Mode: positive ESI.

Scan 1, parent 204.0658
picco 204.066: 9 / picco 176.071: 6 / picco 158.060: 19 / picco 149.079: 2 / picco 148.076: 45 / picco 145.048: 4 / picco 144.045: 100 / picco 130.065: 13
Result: Assigned ions: 148.076 C9H10NO+, 144.045 C9H6NO+. C11H10NO3+; most likely C11H9NO3 as [M+H]+. No structure assigned. (p = 0.91). RT 2.1 min.
Structure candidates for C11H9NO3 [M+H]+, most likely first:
- Indole-3-pyrubate, O=C(O)C(=O)Cc1c[nH]c2ccccc12, p=0.09
- 3-hydroxy-1-(1H-indol-3-yl)propane-1,2-dione, O=C(CO)C(=O)c1c[nH]c2ccccc12 (in silico), p=0.07
- none of these, p=0.84

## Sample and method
Source given for the study: environmental samples
MS platform: Q Exactive
Preparation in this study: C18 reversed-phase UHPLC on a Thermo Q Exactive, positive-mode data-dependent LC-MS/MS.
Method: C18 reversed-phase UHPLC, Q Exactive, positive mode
Title: EMP 500 Metabolomics
